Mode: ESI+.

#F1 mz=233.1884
121.1002:13[C9H13+ (loss of C7H12O)] 123.1158:3[C9H15+ (loss of C7H10O)] 131.0845:13[C10H11+ (loss of C6H14O)] 133.1001:10[C10H13+ (loss of C6H12O)] 135.0793:6[C9H11O+ (loss of C7H14)] 135.1157:13[C10H15+ (loss of C6H10O)] 137.0950:3[C9H13O+ (loss of C7H12)] 145.1000:11[C11H13+ (loss of C5H12O)] 147.1156:5[C11H15+ (loss of C5H10O)] 149.0949:14[C10H13O+ (loss of C6H12)] 149.1312:10[C11H17+ (loss of C5H8O)] 151.1106:5[C10H15O+ (loss of C6H10)] 159.1155:11[C12H15+ (loss of C4H10O)] 161.1311:3[C12H17+ (loss of C4H8O)] 163.1104:6[C11H15O+ (loss of C5H10)] 173.1310:7[C13H17+ (loss of C3H8O)] 177.1260:5[C12H17O+ (loss of C4H8)] 187.1466:3[C14H19+ (loss of C2H6O)] 189.1622:4[C14H21+ (loss of C2H4O)] 205.1934:7[C15H25+ (loss of CO)] 215.1776:30[C16H23+ (loss of H2O)] 233.1880:100[C16H25O+ precursor]
-> Composition C16H25O+; not identified further. Confidence 1.00. tR 9.3 min.

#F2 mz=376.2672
125.0950:31[C8H13O+] 135.0793:8[C9H11O+] 140.0692:3 143.1055:2 153.0896:12[C9H13O2+] 157.1210:7[C9H17O2+] 171.1003:3 185.1155:12[C10H17O3+ (loss of C9H21NO3)] 189.1104:8[C9H17O4+ (loss of C10H21NO2)] 203.1260:100[C10H19O4+ (loss of C9H19NO2)] 217.1415:2 277.2868:3 311.0248:2 335.1638:4 335.2166:3 345.2244:15[C18H33O6+ (loss of CH5N)] 358.2709:11 359.2399:3
-> C19H38NO6+; most likely C19H34O6 as [M+NH4]+. No structure assigned. Likely class: Fatty Acyls. Confidence 0.95. tR 9.8 min.
Candidates for C19H34O6 [M+NH4]+, with the chance of each: COC(=O)CCCCCCCC(=O)OCCCCCCCCC(=O)O (in silico), p=0.12; CCCCCCC(CC(=O)O)OC(=O)CCCCCCCCC(=O)O (in silico), p=0.03; O=C(O)CCCCCCCCOC(=O)CCCCCCCCC(=O)O (in silico), p=0.03; none of these, p=0.82

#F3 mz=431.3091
120.0646:10[C4H10NO3+] 121.0999:2 135.1153:2 145.0595:100[C5H9N2O3+] 148.0244:3 148.0308:5 148.0380:6 148.0443:4 148.0510:2 152.0551:3 159.0749:12[C6H11N2O3+] 163.0697:13[C5H11N2O4+] 163.1463:3 187.0694:5[C7H11N2O4+] 233.2243:8[C17H29+ (loss of C5H14N2O6)] 251.2343:10[C17H31O+ (loss of C5H12N2O5)] 280.2609:32[C18H34NO+ (loss of C4H9NO5)] 298.2715:42[C18H36NO2+ (loss of C4H7NO4)] 308.2558:5[C19H34NO2+ (loss of C3H9NO4)] 326.2661:91[C19H36NO3+ (loss of C3H7NO3)] 395.2878:30[C22H39N2O4+ (loss of 2 H2O)] 413.2978:85[C22H41N2O5+ (loss of H2O)]
-> C22H43N2O6+; most likely C22H42N2O6 as [M+H]+. No structure assigned. Likely class: Carboxylic acids and derivatives. Confidence 0.95. tR 9.7 min.
Candidates for C22H42N2O6 [M+H]+, with the chance of each: N-3-hydroxy-13-methyl-hexadecanoyl glycyl-serine, CC(C)CCCCCCCCCCCC(O)CC(=O)NCC(=O)NC(CO)C(=O)O, p=0.46; CCCCCCCCCCCCCCC(O)CC(=O)NCC(=O)NC(CO)C(=O)O (in silico), p=0.04; none of these, p=0.50

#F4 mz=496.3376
124.9988:3 184.0717:100[C5H15NO4P+] 258.1079:2 299.2556:5[C18H35O3+ (loss of C6H16NO4P)] 313.2711:4[C19H37O3+ (loss of C5H14NO4P)] 478.3254:15[C24H49NO6P+ (loss of H2O)] 496.3356:85[C24H51NO7P+ precursor]
-> Composition C24H51NO7P+; not identified further. Likely class: Glycerophospholipids. Confidence 0.99. tR 9.7 min.

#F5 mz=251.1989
121.1002:46[C9H13+ (loss of C7H14O2)] 123.1158:18[C9H15+ (loss of C7H12O2)] 125.0950:100[C8H13O+ (loss of C8H14O)] 131.0844:17[C10H11+ (loss of C6H16O2)] 133.1001:12[C10H13+ (loss of C6H14O2)] 135.0793:15[C9H11O+ (loss of C7H16O)] 135.1157:47[C10H15+ (loss of C6H12O2)] 137.0949:9[C9H13O+ (loss of C7H14O)] 145.0999:13 149.0948:19[C10H13O+ (loss of C6H14O)] 149.1311:21[C11H17+ (loss of C5H10O2)] 153.1260:19[C10H17O+ (loss of C6H10O)] 155.1052:15[C9H15O2+ (loss of C7H12)] 159.1153:11 163.1103:12[C11H15O+ (loss of C5H12O)] 177.1259:7[C12H17O+ (loss of C4H10O)] 191.1777:19[C14H23+ (loss of C2H4O2)] 205.1932:30[C15H25+ (loss of CH2O2)] 215.1775:23[C16H23+ (loss of 2 H2O)] 223.2037:15[C15H27O+ (loss of CO)] 233.1879:36[C16H25O+ (loss of H2O)] 251.1983:77[C16H27O2+ precursor]
-> Composition C16H27O2+; not identified further. Confidence 1.00. tR 9.3 min.

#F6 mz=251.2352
121.1003:29[C9H13+ (loss of C8H18O)] 123.1156:9[C9H15+ (loss of C8H16O)] 125.0951:26[C8H13O+ (loss of C9H18)] 127.1104:8[C8H15O+ (loss of C9H16)] 131.0842:8 133.0998:6[C10H13+ (loss of C7H18O)] 135.0791:7 135.1157:31[C10H15+ (loss of C7H16O)] 137.1312:15[C10H17+ (loss of C7H14O)] 145.0996:8 149.0946:10 149.1311:14[C11H17+ (loss of C6H14O)] 153.1257:8[C10H17O+ (loss of C7H14)] 155.1417:62[C10H19O+ (loss of C7H12)] 163.1102:8 169.1576:14[C11H21O+ (loss of C6H10)] 191.1774:14[C14H23+ (loss of C3H8O)] 205.1932:9[C15H25+ (loss of C2H6O)] 215.1775:8 233.1877:17 233.2246:10[C17H29+ (loss of H2O)] 251.2347:100[C17H31O+ precursor]
-> Composition C17H31O+; not identified further. Confidence 0.99. tR 9.9 min.

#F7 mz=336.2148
164.1057:6[C10H14NO+ (loss of C9H16O3)] 210.1109:4[C11H16NO3+ (loss of C8H14O)] 220.1315:2 258.1831:15[C17H24NO+ (loss of C2H6O3)] 260.1988:11[C17H26NO+ (loss of C2H4O3)] 276.1935:18[C17H26NO2+ (loss of C2H4O2)] 286.1778:33[C18H24NO2+ (loss of CH6O2)] 304.1883:88[C18H26NO3+ (loss of CH4O)] 336.2143:100[C19H30NO4+ precursor]
-> Composition C19H30NO4+; not identified further. Confidence 1.00. tR 9.6 min.

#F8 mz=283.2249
121.1002:2 155.1417:20[C10H19O+ (loss of C7H12O2)] 169.1208:100[C10H17O2+ (loss of C7H14O)] 219.2089:4[C16H27+ (loss of CH2O2 + H2O)] 229.1931:2 237.2193:26[C16H29O+ (loss of CH2O2)] 247.2035:4 265.2140:11[C17H29O2+ (loss of H2O)] 283.2226:3[C17H31O3+ precursor]
-> Composition C17H31O3+; not identified further. Confidence 0.94. tR 9.7 min.

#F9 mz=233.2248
121.1002:71[C9H13+ (loss of C8H16)] 123.1157:6[C9H15+ (loss of C8H14)] 133.0997:2 135.1157:65[C10H15+ (loss of C7H14)] 137.1313:8[C10H17+ (loss of C7H12)] 145.0997:2 148.0192:2 148.0262:3 148.0327:5 148.0399:3 148.0464:3 148.0531:2 149.1312:28[C11H17+ (loss of C6H12)] 151.1468:11[C11H19+ (loss of C6H10)] 163.1468:9[C12H19+ (loss of C5H10)] 165.1622:2 173.1311:3 177.1623:5[C13H21+ (loss of C4H8)] 191.1779:4[C14H23+ (loss of C3H6)] 215.1779:2 217.1567:2 233.2243:100[C17H29+ precursor]
-> Composition C17H29+; not identified further. Confidence 1.00. tR 10.0 min.
Candidates for C17H30O [M+H-H2O]+, with the chance of each: heptadeca-7,9,12-trien-6-ol, CCCCC=CCC=CC=CC(O)CCCCC, p=0.13; C=CCCCCCC(O)C=CC=CCCCCC (in silico), p=0.04; none of these, p=0.83

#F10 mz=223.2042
121.1002:15[C9H13+ (loss of C6H14O)] 123.1158:45[C9H15+ (loss of C6H12O)] 125.0951:2 135.1157:10[C10H15+ (loss of C5H12O)] 141.1262:69[C9H17O+ (loss of C6H10)] 149.1313:3[C11H17+ (loss of C4H10O)] 153.1261:2 155.1418:6[C10H19O+ (loss of C5H8)] 167.1416:4[C11H19O+ (loss of C4H8)] 205.1934:7[C15H25+ (loss of H2O)] 223.2037:100[C15H27O+ precursor]
-> Composition C15H27O+; not identified further. Confidence 1.00. May be an in-source fragment of F5. tR 9.3 min.

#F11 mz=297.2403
121.1003:10[C9H13+ (loss of C9H20O3)] 123.1159:11[C9H15+ (loss of C9H18O3)] 125.0951:9[C8H13O+ (loss of C10H20O2)] 133.1001:7[C10H13+ (loss of C8H20O3)] 135.1158:15[C10H15+ (loss of C8H18O3)] 141.1263:6[C9H17O+ (loss of C9H16O2)] 147.1157:7[C11H15+ (loss of C7H18O3)] 149.1313:12[C11H17+ (loss of C7H16O3)] 155.1054:8[C9H15O2+ (loss of C9H18O)] 161.1311:6[C12H17+ (loss of C6H16O3)] 163.1468:8[C12H19+ (loss of C6H14O3)] 167.1417:9[C11H19O+ (loss of C7H14O2)] 173.1310:6 181.1208:6[C11H17O2+ (loss of C7H16O)] 181.1572:6[C12H21O+ (loss of C6H12O2)] 195.1363:8[C12H19O2+ (loss of C6H14O)] 223.1674:6[C14H23O2+ (loss of C4H10O)] 233.2245:7[C17H29+ (loss of CH2O2 + H2O)] 243.2087:9[C18H27+ (loss of 3 H2O)] 251.2349:21[C17H31O+ (loss of CH2O2)] 261.2191:15[C18H29O+ (loss of 2 H2O)] 279.2296:100[C18H31O2+ (loss of H2O)]
-> Composition C18H33O3+; not identified further. Confidence 1.00. tR 9.9 min.

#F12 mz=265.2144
121.1002:51[C9H13+ (loss of C8H16O2)] 123.1159:17[C9H15+ (loss of C8H14O2)] 131.0845:14[C10H11+ (loss of C7H18O2)] 133.1002:11[C10H13+ (loss of C7H16O2)] 135.0794:13[C9H11O+ (loss of C8H18O)] 135.1157:46[C10H15+ (loss of C7H14O2)] 137.1314:10[C10H17+ (loss of C7H12O2)] 139.1106:100[C9H15O+ (loss of C8H14O)] 145.1000:11[C11H13+ (loss of C6H16O2)] 149.0948:17[C10H13O+ (loss of C7H16O)] 149.1312:21[C11H17+ (loss of C6H12O2)] 159.1154:10 163.1104:11[C11H15O+ (loss of C6H14O)] 163.1467:9[C12H19+ (loss of C5H10O2)] 167.1417:9[C11H19O+ (loss of C6H10O)] 169.1208:11[C10H17O2+ (loss of C7H12)] 205.1933:13[C15H25+ (loss of C2H4O2)] 219.2088:24[C16H27+ (loss of CH2O2)] 229.1932:20[C17H25+ (loss of 2 H2O)] 237.2192:15[C16H29O+ (loss of CO)] 247.2035:36[C17H27O+ (loss of H2O)] 265.2139:76[C17H29O2+ precursor]
-> Composition C17H29O2+; not identified further. Confidence 1.00. tR 9.7 min.

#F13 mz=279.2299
121.1002:93[C9H13+ (loss of C9H18O2)] 123.1158:23[C9H15+ (loss of C9H16O2)] 131.0845:14[C10H11+ (loss of C8H20O2)] 133.1001:13[C10H13+ (loss of C8H18O2)] 135.1157:100[C10H15+ (loss of C8H16O2)] 137.1313:21[C10H17+ (loss of C8H14O2)] 145.1000:14[C11H13+ (loss of C7H18O2)] 147.1156:19[C11H15+ (loss of C7H16O2)] 149.0221:88 149.0948:15[C10H13O+ (loss of C8H18O)] 149.1312:45[C11H17+ (loss of C7H14O2)] 151.1468:17[C11H19+ (loss of C7H12O2)] 153.1261:38[C10H17O+ (loss of C8H14O)] 159.1155:14 163.1104:14[C11H15O+ (loss of C7H16O)] 163.1468:17[C12H19+ (loss of C6H12O2)] 167.1416:36[C11H19O+ (loss of C7H12O)] 173.1310:17 233.2244:84[C17H29+ (loss of CH2O2)] 243.2086:40[C18H27+ (loss of 2 H2O)] 261.2190:48[C18H29O+ (loss of H2O)] 279.2294:87[C18H31O2+ precursor]
-> Composition C18H31O2+; not identified further. Confidence 1.00. tR 10.1 min.

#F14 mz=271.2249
121.1002:41[C9H13+ (loss of C7H18O3)] 123.1158:57[C9H15+ (loss of C7H16O3)] 125.0947:8[C8H13O+ (loss of C8H18O2)] 133.0998:14[C10H13+ (loss of C6H18O3)] 135.1157:60[C10H15+ (loss of C6H16O3)] 137.1313:25[C10H17+ (loss of C6H14O3)] 139.1105:8[C9H15O+ (loss of C7H16O2)] 143.1416:10[C9H19O+ (loss of C7H12O2)] 147.1155:18[C11H15+ (loss of C5H16O3)] 148.0334:15 148.0405:10 149.1312:13[C11H17+ (loss of C5H14O3)] 151.1466:19[C11H19+ (loss of C5H12O3)] 161.1310:21 205.1929:7[C15H25+ (loss of CH6O3)] 207.1995:11 207.2089:44[C15H27+ (loss of CH2O2 + H2O)] 217.1933:35[C16H25+ (loss of 3 H2O)] 225.2198:17[C15H29O+ (loss of CH2O2)] 235.2039:34[C16H27O+ (loss of 2 H2O)] 253.2147:25[C16H29O2+ (loss of H2O)] 271.2243:100[C16H31O3+ precursor]
-> C16H31O3+; most likely C16H30O3 as [M+H]+. No structure assigned. Likely class: Fatty Acyls. Confidence 0.88. tR 9.4 min.

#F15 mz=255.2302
121.1003:66[C9H13+ (loss of C7H18O2)] 123.1159:29[C9H15+ (loss of C7H16O2)] 125.0951:28[C8H13O+ (loss of C8H18O)] 127.1107:6[C8H15O+ (loss of C8H16O)] 129.0899:7[C7H13O2+ (loss of C9H18)] 135.1158:91[C10H15+ (loss of C6H16O2)] 137.1312:17[C10H17+ (loss of C6H14O2)] 139.1107:37[C9H15O+ (loss of C7H16O)] 143.1054:5[C8H15O2+ (loss of C8H16)] 149.1313:82 151.1469:6[C11H19+ (loss of C5H12O2)] 153.1261:33[C10H17O+ (loss of C6H14O)] 163.1467:54 167.1420:24[C11H19O+ (loss of C5H12O)] 177.1621:18[C13H21+ (loss of C3H10O2)] 181.1573:17[C12H21O+ (loss of C4H10O)] 195.1725:9[C13H23O+ (loss of C3H8O)] 195.2089:5[C14H27+ (loss of C2H4O2)] 214.2148:9 219.2088:100[C16H27+ (loss of 2 H2O)] 237.1826:7 237.2194:47[C16H29O+ (loss of H2O)]
-> Composition C16H31O2+; not identified further. Confidence 1.00. tR 9.3 min.

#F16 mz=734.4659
123.1157:2 187.1312:5[C10H19O3+] 189.1105:4 196.1315:32[C11H18NO2+] 214.1420:26[C11H20NO3+] 224.1264:3 225.1102:3 242.1365:6[C12H20NO4+] 243.1570:6[C13H23O4+] 270.1676:7[C14H24NO4+] 282.2769:4[C18H36NO+] 288.1782:6[C14H26NO5+] 298.1626:2 313.2711:36[C19H37O3+] 316.1729:11[C15H26NO6+] 334.1833:17[C15H28NO7+] 481.3867:2 508.3979:3 526.4061:5[C30H56NO6+] 554.4017:10[C31H56NO7+ (loss of C6H12O6)] 572.4117:100[C31H58NO8+ (loss of C6H10O5)] 734.4641:18[C37H68NO13+ precursor]
-> C37H68NO13+; most likely C37H67NO13 as [M+H]+. No structure assigned. Confidence 0.91. tR 9.4 min.

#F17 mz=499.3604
123.0795:36[C8H11O+] 125.0948:9[C8H13O+] 141.0895:9[C8H13O2+] 148.0277:7 148.0343:14 148.0412:9 148.0480:7 151.0740:46[C9H11O2+] 169.0843:13[C9H13O3+] 187.0947:10[C9H15O4+] 189.1104:11[C9H17O4+] 225.1100:12[C12H17O4+] 227.1256:14[C12H19O4+] 239.2346:9[C16H31O+] 243.0966:8 243.1203:26[C12H19O5+] 245.1362:23[C12H21O5+] 311.2553:27[C19H35O3+ (loss of C9H16O4)] 313.2711:65[C19H37O3+ (loss of C9H14O4)] 355.2813:16[C21H39O4+ (loss of C7H12O3)] 481.3486:44[C28H49O6+ (loss of H2O)] 499.3581:100[C28H51O7+ precursor]
-> Formula only (level 4): C28H50O7, [M+H]+. tR 10.1 min.

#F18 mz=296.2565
121.1002:37[C9H13+ (loss of C9H21NO2)] 123.1156:13[C9H15+ (loss of C9H19NO2)] 133.0999:9[C10H13+ (loss of C8H21NO2)] 135.1158:43[C10H15+ (loss of C8H19NO2)] 137.1311:9[C10H17+ (loss of C8H17NO2)] 139.1104:10[C9H15O+ (loss of C9H19NO)] 141.1260:12[C9H17O+ (loss of C9H17NO)] 149.0946:9[C10H13O+ (loss of C8H21NO)] 149.1313:23[C11H17+ (loss of C7H17NO2)] 153.1261:69[C10H17O+ (loss of C8H17NO)] 163.1469:15[C12H19+ (loss of C6H15NO2)] 166.1292:9 219.2089:31[C16H27+ (loss of C2H7NO2)] 233.2251:20[C17H29+ (loss of CH5NO2)] 236.1987:38[C15H26NO+ (loss of C3H8O)] 237.2194:17[C16H29O+ (loss of C2H5NO)] 243.2086:17[C18H27+ (loss of 2 H2O + NH3)] 251.2346:18[C17H31O+ (loss of CH3NO)] 261.2188:39[C18H29O+ (loss of H2O + NH3)] 278.2175:27 279.2294:100[C18H31O2+ (loss of NH3)] 296.2553:29[C18H34NO2+ precursor]
-> Composition C18H34NO2+; not identified further. Confidence 0.99. tR 9.5 min.

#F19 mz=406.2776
129.0172:61[C5H5O4+] 139.0014:4 156.0310:5 157.0117:7[C6H5O5+] 185.0792:100[C9H13O4+] 259.1518:57[C13H23O5+ (loss of C7H17NO2)] 264.7186:3 270.9109:3 338.8634:3 346.2710:4 356.2181:3 360.3241:6 361.2202:7 365.2271:10 374.2330:4 374.2661:6 377.4444:3 378.8574:3 388.2441:4 388.2818:4 388.3197:9 394.7888:3
-> C20H40NO7+; most likely C20H36O7 as [M+NH4]+. No structure assigned. Likely class: Carboxylic acids and derivatives. Confidence 0.95. tR 9.8 min.
Candidates for C20H36O7 [M+NH4]+, with the chance of each: CCCCCCOC(=O)C(O)(CC(=O)OCCCC)CC(=O)OCCCC, p=0.28; CCCCCCOC(=O)CC(O)(CC(=O)OCCCC)C(=O)OCCCC (in silico), p=0.15; tributyl 2-ethoxypropane-1,2,3-tricarboxylate, CCCCOC(=O)CC(CC(=O)OCCCC)(OCC)C(=O)OCCCC, p=0.04; none of these, p=0.53

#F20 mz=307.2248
121.0638:40[C8H9O+ (loss of C11H22O2)] 121.1002:13[C9H13+ (loss of C10H18O3)] 123.0795:12[C8H11O+ (loss of C11H20O2)] 131.0845:21[C10H11+ (loss of C9H20O3)] 135.0793:18[C9H11O+ (loss of C10H20O2)] 135.1156:14[C10H15+ (loss of C9H16O3)] 145.0999:18[C11H13+ (loss of C8H18O3)] 148.0362:14 149.0947:21[C10H13O+ (loss of C9H18O2)] 151.1104:19[C10H15O+ (loss of C9H16O2)] 159.1154:14[C12H15+ (loss of C7H16O3)] 163.0740:17[C10H11O2+ (loss of C9H20O)] 163.1103:15[C11H15O+ (loss of C8H16O2)] 165.1261:14[C11H17O+ (loss of C8H14O2)] 177.0896:21[C11H13O2+ (loss of C8H18O)] 179.1416:15[C12H19O+ (loss of C7H12O2)] 229.1929:15[C17H25+ (loss of C2H6O3)] 231.1723:18[C16H23O+ (loss of C3H8O2)] 247.2032:33[C17H27O+ (loss of C2H4O2)] 257.1876:14[C18H25O+ (loss of CH6O2)] 275.1982:100[C18H27O2+ (loss of CH4O)] 307.2231:85[C19H31O3+ precursor]
-> Composition C19H31O3+; not identified further. Confidence 1.00. tR 10.0 min.

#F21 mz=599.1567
175.0141:3 251.0447:80[C12H12O4P+] 263.0445:10[C13H12O4P+] 291.0757:100[C15H16O4P+] 349.1171:10[C18H22O5P+] 485.2613:2
-> C30H33O9P2+; most likely C30H32O9P2 as [M+H]+. No structure assigned. Likely class: Organic phosphoric acids and derivatives. Confidence 0.98. tR 9.8 min.
Candidates for C30H32O9P2 [M+H]+, with the chance of each: CC(COP(=O)(Oc1ccccc1)Oc1ccccc1)OC(C)COP(=O)(Oc1ccccc1)Oc1ccccc1, p=0.11; O=P(OCCCOCCCOP(=O)(Oc1ccccc1)Oc1ccccc1)(Oc1ccccc1)Oc1ccccc1 (in silico), p=0.06; CC(COCC(C)OP(=O)(Oc1ccccc1)Oc1ccccc1)OP(=O)(Oc1ccccc1)Oc1ccccc1 (in silico), p=0.04; none of these, p=0.79

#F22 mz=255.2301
121.1002:62[C9H13+ (loss of C7H18O2)] 123.1157:23[C9H15+ (loss of C7H16O2)] 125.0950:29[C8H13O+ (loss of C8H18O)] 129.0898:9[C7H13O2+ (loss of C9H18)] 131.0844:14 135.1157:99[C10H15+ (loss of C6H16O2)] 137.1313:16[C10H17+ (loss of C6H14O2)] 139.1106:57[C9H15O+ (loss of C7H16O)] 143.1053:7[C8H15O2+ (loss of C8H16)] 149.1312:83 153.1261:30[C10H17O+ (loss of C6H14O)] 159.1154:7 163.1468:59 167.1417:24[C11H19O+ (loss of C5H12O)] 173.1311:53 177.1624:20[C13H21+ (loss of C3H10O2)] 181.1573:15[C12H21O+ (loss of C4H10O)] 185.1309:16 205.1931:12[C15H25+ (loss of CH6O2)] 214.2146:47 219.2088:100[C16H27+ (loss of 2 H2O)] 237.2193:42[C16H29O+ (loss of H2O)]
-> Composition C16H31O2+; not identified further. Likely class: Fatty Acyls. Confidence 1.00. tR 9.9 min.

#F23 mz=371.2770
121.1002:11[C9H13+] 123.1158:4[C9H15+] 129.0535:7[C6H9O3+] 135.1156:20[C10H15+] 137.1313:5[C10H17+] 147.0639:13[C6H11O4+] 149.0947:4[C10H13O+] 149.1313:6[C11H17+] 151.1467:5[C11H19+] 153.1260:46[C10H17O+] 159.1155:4 163.1104:4[C11H15O+] 169.1572:5[C11H21O+] 183.1364:14[C11H19O2+ (loss of C10H20O3)] 219.2088:4 233.2242:14[C17H29+ (loss of C4H10O5)] 243.2085:12[C18H27+ (loss of C3H12O5)] 251.2348:17[C17H31O+ (loss of C4H8O4)] 261.2190:18[C18H29O+ (loss of C3H10O4)] 279.2294:65[C18H31O2+ (loss of C3H8O3)] 353.2656:100[C21H37O4+ (loss of H2O)] 371.2740:16[C21H39O5+ precursor]
-> C21H39O5+; most likely C21H38O5 as [M+H]+. No structure assigned. Confidence 0.96. tR 9.7 min.

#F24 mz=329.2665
121.1001:22[C9H13+] 123.1159:39[C9H15+] 125.0951:57[C8H13O+] 127.1106:17[C8H15O+] 133.1001:26[C10H13+ (loss of C9H24O4)] 135.0791:18[C9H11O+ (loss of C10H26O3)] 135.1157:33[C10H15+ (loss of C9H22O4)] 137.0948:13[C9H13O+ (loss of C10H24O3)] 149.1311:15[C11H17+ (loss of C8H20O4)] 151.1106:36[C10H15O+ (loss of C9H22O3)] 153.1260:20[C10H17O+ (loss of C9H20O3)] 155.1053:14[C9H15O2+ (loss of C10H22O2)] 169.1209:20[C10H17O2+ (loss of C9H20O2)] 173.1159:12[C9H17O3+ (loss of C10H20O)] 187.1312:75[C10H19O3+ (loss of C9H18O)] 203.1260:45[C10H19O4+ (loss of C9H18)] 261.2191:33[C18H29O+ (loss of CH8O3)] 275.1985:16 279.2296:100[C18H31O2+ (loss of CH6O2)] 293.2091:19 311.1750:13 311.2554:15[C19H35O3+ (loss of H2O)]
-> C19H37O4+; most likely C19H36O4 as [M+H]+. No structure assigned. Confidence 0.94. tR 10.0 min.

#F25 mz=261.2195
121.1002:10[C9H13+ (loss of C9H16O)] 131.0845:11[C10H11+ (loss of C8H18O)] 133.1001:6[C10H13+ (loss of C8H16O)] 135.0794:4[C9H11O+ (loss of C9H18)] 135.1158:11[C10H15+ (loss of C8H14O)] 145.1000:8[C11H13+ (loss of C7H16O)] 147.1156:6[C11H15+ (loss of C7H14O)] 149.0949:11[C10H13O+ (loss of C8H16)] 149.1313:9[C11H17+ (loss of C7H12O)] 159.1155:9[C12H15+ (loss of C6H14O)] 161.1311:6[C12H17+ (loss of C6H12O)] 163.1104:4[C11H15O+ (loss of C7H14)] 163.1468:6[C12H19+ (loss of C6H10O)] 173.1310:8[C13H17+ (loss of C5H12O)] 175.1467:3[C13H19+ (loss of C5H10O)] 177.1259:6[C12H17O+ (loss of C6H12)] 177.1623:5[C13H21+ (loss of C5H8O)] 179.1416:3[C12H19O+ (loss of C6H10)] 187.1465:5[C14H19+ (loss of C4H10O)] 233.2244:5[C17H29+ (loss of CO)] 243.2087:33[C18H27+ (loss of H2O)] 261.2191:100[C18H29O+ precursor]
-> Composition C18H29O+; not identified further. Likely class: Fatty Acyls. Confidence 1.00. Possibly an in-source product of F24. tR 10.0 min.

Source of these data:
Listed for the study as a whole: Synechococcus, environmental samples
MS platform: Orbitrap Fusion
Preparation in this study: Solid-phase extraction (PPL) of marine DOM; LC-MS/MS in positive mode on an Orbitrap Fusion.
Method: positive mode MS2, Orbitrap Fusion
Material: algal extract
Study: DOM Interlab-LCMS 2021 - lab20
Keywords: DOM, Inter-Lab study
Repository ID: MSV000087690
